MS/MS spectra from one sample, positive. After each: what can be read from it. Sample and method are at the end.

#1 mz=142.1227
Large (above 25% of base peak) at m/z 142.1227 [C8H16NO+ (precursor)].
Medium (5-25%) at m/z 57.0704 [C4H9+ (C4H7NO lost)], 85.0649 [C5H9O+ (C3H7N lost)], 86.0965 [C5H12N+ (C3H4O lost)], 114.0914 [C6H12NO+ (C2H4 lost)].
Small (below 5%) at m/z 58.0656 [C3H8N+ (C5H8O lost)], 69.0703 [C5H9+ (C3H7NO lost)], 72.0811 [C4H10N+ (C4H6O lost)], 72.9373, 74.0602 [C3H8NO+ (C5H8 lost)], 75.0556, 90.9478, 96.0446, 96.0807 [C6H10N+ (C2H6O lost)], 98.0600 [C5H8NO+ (C3H8 lost)], 113.9635, 120.0237, 124.0758.
Annotation?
Composition C8H16NO+; not identified further. Elutes at 0.5 min.

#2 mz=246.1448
Large (above 25% of base peak) at m/z 70.0655 [C4H8N+], 72.0810 [C4H10N+], 84.0809 [C5H10N+], 86.0965 [C5H12N+], 87.0554 [C3H7N2O+], 129.1023 [C6H13N2O+], 132.1019 [C6H14NO2+], 141.1021 [C7H13N2O+], 147.1129 [C6H15N2O2+ (C4H5NO2 lost)], 166.0860 [C9H12NO2+ (CH8N2O2 lost)], 187.1077 [C8H15N2O3+ (C2H5NO lost)], 200.1277, 212.0917, 229.1176 [C10H17N2O4+ (NH3 lost)].
Medium (5-25%) at m/z 69.0703 [C5H9+], 110.0238 [C5H4NO2+], 130.0861 [C6H12NO2+], 183.1125 [C9H15N2O2+ (CH5NO2 lost)].
What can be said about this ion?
Ion C10H20N3O4+, likely [M+H]+ of C10H19N3O4; structure open. Elutes at 0.5 min.

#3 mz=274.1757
Large (above 25% of base peak) at m/z 70.0653 [C4H8N+], 84.0809 [C5H10N+], 86.0965 [C5H12N+], 157.0432, 157.1335 [C8H17N2O+], 175.1195.
Medium (5-25%) at m/z 68.9106, 71.9061, 72.0810 [C4H10N+], 85.9302, 115.0873 [C5H11N2O+], 116.0705 [C5H10NO2+], 129.0480, 229.1557 [C11H21N2O3+ (CH3NO lost)], 256.0747.
What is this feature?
Ion C12H24N3O4+, likely [M+H]+ of C12H23N3O4; structure open. Likely class: Polypeptides. Elutes at 0.6 min.
Structure candidates for C12H23N3O4 [M+H]+, most likely first: Ile-Ala-Ala, CCC(C)C(N)C(=O)NC(C)C(=O)NC(C)C(=O)O (0.15) | Leu-Ala-Ala, CC(C)CC(N)C(=O)NC(C)C(=O)NC(C)C(=O)O (0.11) | not listed (0.74)

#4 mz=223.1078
Large (above 25% of base peak) at m/z 120.0808 [C8H10N+].
Medium (5-25%) at m/z 87.0441 [C4H7O2+], 137.1071 [C8H13N2+ (C3H2O3 lost)], 223.1071 [C11H15N2O3+ (precursor)].
Small (below 5%) at m/z 84.0810.
What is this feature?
Ion C11H15N2O3+, likely [M+H]+ of C11H14N2O3; structure open. Likely class: Carboxylic acids and derivatives. Elutes at 0.6 min.

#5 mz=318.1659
Large (above 25% of base peak) at m/z 86.0965 [C5H12N+].
Medium (5-25%) at m/z 84.0809 [C5H10N+], 189.1230 [C8H17N2O3+], 211.0866, 243.1349 [C11H19N2O4+ (C2H5NO2 lost)], 301.1172.
What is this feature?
Ion C13H24N3O6+, likely [M+H]+ of C13H23N3O6; structure open. Elutes at 0.6 min.
Structure candidates for C13H23N3O6 [M+H]+, most likely first: gamma-Glu-Leu-Gly, CC(C)CC(NC(=O)CCC(N)C(=O)O)C(=O)NCC(=O)O (0.17) | not listed (0.83)

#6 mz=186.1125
Large (above 25% of base peak) at m/z 69.0701 [C5H9+], 70.0655 [C4H8N+], 72.0811 [C4H10N+], 86.0966 [C5H12N+], 100.0394 [C4H6NO2+ (C5H10O lost)], 186.1118 [C9H16NO3+ (precursor)].
Medium (5-25%) at m/z 75.0557, 84.0446 [C4H6NO+], 84.0810 [C5H10N+], 87.0998, 98.0600 [C5H8NO+ (C4H8O2 lost)], 101.0712, 118.0502 [C4H8NO3+ (C5H8 lost)], 130.0502 [C5H8NO3+ (C4H8 lost)], 138.0551 [C7H8NO2+ (C2H8O lost)], 141.0660.
Small (below 5%) at m/z 101.0235 [C4H5O3+ (C5H11N lost)], 168.1017 [C9H14NO2+ (H2O lost)].
Which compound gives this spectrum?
Composition C9H16NO3+; not identified further. Elutes at 0.6 min.

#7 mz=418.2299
Large (above 25% of base peak) at m/z 86.0966 [C5H12N+], 87.0553 [C3H7N2O+], 170.0454, 187.0715 [C7H11N2O4+], 187.1441 [C9H19N2O2+], 204.0974 [C7H14N3O4+].
Medium (5-25%) at m/z 70.0654 [C4H8N+], 72.0810 [C4H10N+], 74.0604 [C3H8NO+], 84.0808 [C5H10N+], 101.0709 [C4H9N2O+], 124.0394 [C6H6NO2+], 145.0610 [C5H9N2O3+], 186.0875 [C7H12N3O3+], 215.1391 [C10H19N2O3+].
Small (below 5%) at m/z 73.0942, 142.1221, 415.1847.
Best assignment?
Ion C17H32N5O7+, likely [M+H]+ of C17H31N5O7; structure open. Likely class: Polypeptides. Elutes at 0.6 min.
Structure candidates for C17H31N5O7 [M+H]+, most likely first: CC(C)CC(NC(=O)C(N)C(C)O)C(=O)NC(CC(N)=O)C(=O)NC(C)C(=O)O (in silico) (0.10) | CCC(C)C(NC(=O)C(N)C(C)O)C(=O)NC(CC(N)=O)C(=O)NC(C)C(=O)O (in silico) (0.04) | not listed (0.86)

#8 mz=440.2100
Large (above 25% of base peak) at m/z 369.1755, 440.2121 [C17H31N5NaO7+ (precursor)].
Medium (5-25%) at m/z 54.9837, 70.0655 [C4H8N+], 84.0810 [C5H10N+], 86.0967 [C5H12N+], 110.0709 [C5H8N3+], 138.1323, 155.0430 [C4H8N2NaO3+], 189.1677, 236.1365, 308.1223 [C12H19N3NaO5+], 325.1477 [C12H22N4NaO5+], 352.1492, 396.1855 [C15H27N5NaO6+ (C2H4O lost)].
Identity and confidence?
Ion C17H31N5NaO7+, likely [M+Na]+ of C17H31N5O7; structure open. Another ion of the same compound would help confirm this. Elutes at 0.6 min.

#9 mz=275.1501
Large (above 25% of base peak) at m/z 84.0809 [C5H10N+], 110.0714 [C5H8N3+], 215.1183 [C13H15N2O+ (CH4N2O lost)], 257.1397 [C14H17N4O+ (H2O lost)], 275.1508 [C14H19N4O2+ (precursor)].
Medium (5-25%) at m/z 86.0963 [C5H12N+], 98.0969 [C6H12N+], 107.0487 [C7H7O+], 109.0759 [C6H9N2+], 125.9503, 127.0979 [C5H11N4+], 133.0665, 201.8986.
Small (below 5%) at m/z 56.9695.
Annotation?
Composition C14H19N4O2+; not identified further. Elutes at 0.7 min.

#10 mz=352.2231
Large (above 25% of base peak) at m/z 222.1128 [C12H16NO3+], 352.2234 [C18H30N3O4+ (precursor)].
Medium (5-25%) at m/z 70.0657 [C4H8N+], 72.0810 [C4H10N+], 84.0810 [C5H10N+], 100.0758 [C5H10NO+], 114.0916 [C6H12NO+], 130.0873 [C6H12NO2+], 136.0761 [C8H10NO+], 165.0551 [C9H9O3+].
Small (below 5%) at m/z 166.2070.
Which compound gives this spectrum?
Ion C18H30N3O4+, likely [M+H]+ of C18H29N3O4; structure open. Likely class: Phenols. Elutes at 0.7 min.
Structure candidates for C18H29N3O4 [M+H]+, most likely first: CC(=O)NCCCCNCCCNC(=O)CCc1ccc(O)c(O)c1 (in silico) (0.15) | CC(=O)NCCCNCCCCNC(=O)CCc1ccc(O)c(O)c1 (in silico) (0.06) | not listed (0.79)

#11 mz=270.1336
Large (above 25% of base peak) at m/z 140.0707 [C7H10NO2+], 224.1285 [C12H18NO3+ (CH2O2 lost)], 270.1334 [C13H20NO5+ (precursor)].
Medium (5-25%) at m/z 85.0649 [C5H9O+].
Small (below 5%) at m/z 67.0544 [C5H7+], 70.0653 [C4H8N+], 84.0811 [C5H10N+], 110.0712, 125.0473 [C6H7NO2+•], 211.1451.
Identity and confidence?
Ion C13H20NO5+, likely [M+H]+ of C13H19NO5; structure open. Elutes at 0.7 min.

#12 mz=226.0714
Large (above 25% of base peak) at m/z 70.0656 [C4H8N+], 87.0442 [C4H7O2+], 136.0759 [C8H10NO+ (C2H2O4 lost)], 140.0707 [C7H10NO2+ (C3H2O3 lost)], 152.0709 [C8H10NO2+ (C2H2O3 lost)], 180.0656 [C9H10NO3+ (CH2O2 lost)], 182.0814 [C9H12NO3+ (CO2 lost)], 226.0715 [C10H12NO5+ (precursor)].
Medium (5-25%) at m/z 77.0365, 84.0809, 94.9751, 110.0601 [C6H8NO+], 139.0024, 154.0863 [C8H12NO2+ (C2O3 lost)], 180.1143, 208.0605 [C10H10NO4+ (H2O lost)], 209.1283, 222.1426.
Best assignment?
Ion C10H12NO5+, likely [M+H]+ of C10H11NO5; structure open. Elutes at 0.7 min.

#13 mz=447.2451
Large (above 25% of base peak) at m/z 72.0811 [C4H10N+], 86.0965 [C5H12N+], 201.1241 [C9H17N2O3+], 219.1342 [C9H19N2O4+], 229.1186 [C10H17N2O4+].
Medium (5-25%) at m/z 102.0551 [C4H8NO2+], 103.0274, 145.9540, 228.1493 [C14H18N3+], 238.1885, 305.2617.
Small (below 5%) at m/z 66.9397.
Which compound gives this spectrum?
Ion C19H35N4O8+, likely [M+H]+ of C19H34N4O8; structure open. Elutes at 1.1 min.
Structure candidates for C19H34N4O8 [M+H]+, most likely first: CCC(C)C(NC(=O)C(CCC(=O)O)NC(=O)C(N)C(C)C)C(=O)NC(CO)C(=O)O (in silico) (0.16) | not listed (0.84)

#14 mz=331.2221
Large (above 25% of base peak) at m/z 84.0810 [C5H10N+], 130.0862 [C6H12NO2+], 268.1895 [C15H26NO3+ (CH5NO2 lost)], 331.2236 [C16H31N2O5+ (precursor)].
Medium (5-25%) at m/z 92.9689, 164.8988, 311.0121.
What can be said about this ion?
Ion C16H31N2O5+, likely [M+H]+ of C16H30N2O5; structure open. Elutes at 1.3 min.
Structure candidates for C16H30N2O5 [M+H]+, most likely first: NC(CCCCNC(=O)CCCCCCCCC(=O)O)C(=O)O (in silico) (0.12) | NCCCCC(NC(=O)CCCCCCCCC(=O)O)C(=O)O (in silico) (0.07) | not listed (0.81)

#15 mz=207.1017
Large (above 25% of base peak) at m/z 119.0853 [C9H11+ (C3H4O3 lost)], 143.0852 [C11H11+ (CH2O2 + H2O lost)], 147.0804 [C10H11O+ (C2H4O2 lost)], 207.1020 [C12H15O3+ (precursor)].
Medium (5-25%) at m/z 67.0547 [C5H7+], 83.8729, 91.0544 [C7H7+], 105.0697 [C8H9+], 129.0704 [C10H9+ (C2H6O3 lost)], 150.8275, 161.0961 [C11H13O+ (CH2O2 lost)], 165.0914 [C10H13O2+ (C2H2O lost)], 189.0907 [C12H13O2+ (H2O lost)], 205.1680.
Small (below 5%) at m/z 53.9363.
Best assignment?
Composition C12H15O3+; not identified further. Elutes at 1.4 min.

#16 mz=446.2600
Large (above 25% of base peak) at m/z 72.0810 [C4H10N+], 86.0966 [C5H12N+], 130.0498 [C5H8NO3+], 147.0764 [C5H11N2O3+], 260.1611 [C11H22N3O4+].
Medium (5-25%) at m/z 50.9587, 59.0021, 124.1055, 201.1239 [C9H17N2O3+], 229.1174 [C10H17N2O4+], 234.7583, 282.1825, 412.3983.
What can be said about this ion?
Ion C19H36N5O7+, likely [M+H]+ of C19H35N5O7; structure open. Likely class: Polypeptides. Elutes at 1.4 min.

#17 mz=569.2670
Large (above 25% of base peak) at m/z 110.0713 [C5H8N3+].
Medium (5-25%) at m/z 207.0879 [C9H11N4O2+], 252.1093 [C10H14N5O3+], 288.1075 [C12H18NO7+], 306.1198, 324.1288, 383.2049.
Small (below 5%) at m/z 102.0551, 122.0709, 210.8041, 227.9733, 229.1196, 235.0839, 253.0913 [C9H17O8+], 412.7960, 450.5335, 474.2404, 554.6492.
Annotation?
Ion C23H37N8O9+, likely [M+H]+ of C23H36N8O9; structure open. Likely class: Polypeptides. Elutes at 2.0 min.
Structure candidates for C23H36N8O9 [M+H]+, most likely first: CC(C)CC(NC(=O)C(CC(N)=O)NC(=O)C(Cc1cnc[nH]1)NC(=O)C(CCC(=O)O)NC(=O)CN)C(=O)O (in silico) (0.09) | CCC(C)C(NC(=O)C(CC(N)=O)NC(=O)C(Cc1cnc[nH]1)NC(=O)C(CCC(=O)O)NC(=O)CN)C(=O)O (in silico) (0.03) | not listed (0.88)

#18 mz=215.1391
Large (above 25% of base peak) at m/z 70.0654 [C4H8N+].
Medium (5-25%) at m/z 84.9599, 86.0965 [C5H12N+], 158.9276, 169.0761, 176.9386, 215.1393 [C10H19N2O3+ (precursor)].
Small (below 5%) at m/z 187.1440 [C9H19N2O2+ (CO lost)].
Best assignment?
Ion C10H19N2O3+, likely [M+H]+ of C10H18N2O3; structure open. Likely class: Carboxylic acids and derivatives. Elutes at 2.0 min.
Structure candidates for C10H18N2O3 [M+H]+, most likely first: H-Pro-Val-OH, CC(C)C(NC(=O)C1CCCN1)C(=O)O (0.14) | not listed (0.86)

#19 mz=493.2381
Large (above 25% of base peak) at m/z 380.1541 [C14H23N5NaO6+], 493.2379 [C20H34N6NaO7+ (precursor)].
Medium (5-25%) at m/z 151.0478 [C5H8N2NaO2+], 155.0426 [C4H8N2NaO3+], 169.0592, 234.0850 [C9H13N3NaO3+], 252.0952 [C9H15N3NaO4+], 334.1482 [C13H21N5NaO4+], 335.1331 [C13H20N4NaO5+], 363.1277 [C14H20N4NaO6+].
Small (below 5%) at m/z 362.1433, 381.1561.
Best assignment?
Ion C20H34N6NaO7+, likely [M+Na]+ of C20H34N6O7; structure open. Elutes at 2.0 min.
Structure candidates for C20H34N6O7 [M+Na]+, most likely first: CCC(C)C(NC(=O)C(CCC(N)=O)NC(=O)C1CCCN1C(=O)C(N)CC(N)=O)C(=O)O (in silico) (0.10) | not listed (0.90)

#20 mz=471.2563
Large (above 25% of base peak) at m/z 70.0655 [C4H8N+], 101.0710 [C4H9N2O+], 195.0766 [C9H11N2O3+], 226.1188 [C10H16N3O3+], 242.1500 [C11H20N3O3+], 243.1336 [C11H19N2O4+], 357.2139 [C16H29N4O5+].
Medium (5-25%) at m/z 84.0445 [C4H6NO+], 115.0867 [C5H11N2O+], 184.1085 [C8H14N3O2+], 197.1287 [C10H17N2O2+], 212.1027 [C9H14N3O3+], 260.1606 [C11H22N3O4+], 264.0971 [C12H14N3O4+], 306.1073, 323.1347 [C14H19N4O5+], 340.1557, 471.2574 [C20H35N6O7+ (precursor)].
Identity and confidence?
Ion C20H35N6O7+, likely [M+H]+ of C20H34N6O7; structure open. Elutes at 2.0 min.
Structure candidates for C20H34N6O7 [M+H]+, most likely first: CC(C)CC(NC(=O)C(CCC(N)=O)NC(=O)C1CCCN1C(=O)C(N)CC(N)=O)C(=O)O (in silico) (0.09) | CCC(C)C(NC(=O)C(CCC(N)=O)NC(=O)C1CCCN1C(=O)C(N)CC(N)=O)C(=O)O (in silico) (0.04) | not listed (0.87)

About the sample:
Organism: Mus musculus
Mass spectrometer: Q Exactive
Preparation in this study: Fecal pellets extracted in 50% methanol with bead homogenization, dried and resuspended in 50% methanol with sulfadimethoxine. Injected 5 uL on a C18 Kinetex column, water/acetonitrile with formic acid, Q Exactive positive mode DDA.
Latitude and longitude as deposited: 40.10 N, 107.25 W
Method: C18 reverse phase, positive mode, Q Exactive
Setting: chronic disruption of rhythms
Strain: C57BL/6N
Material: feces
Time: day 62
Social defeat: SD
Treatment: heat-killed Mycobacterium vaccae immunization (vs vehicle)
Dataset: ONR Primary - Stool
Tags: GNPS, stool, sleep, metabolomics
Accession: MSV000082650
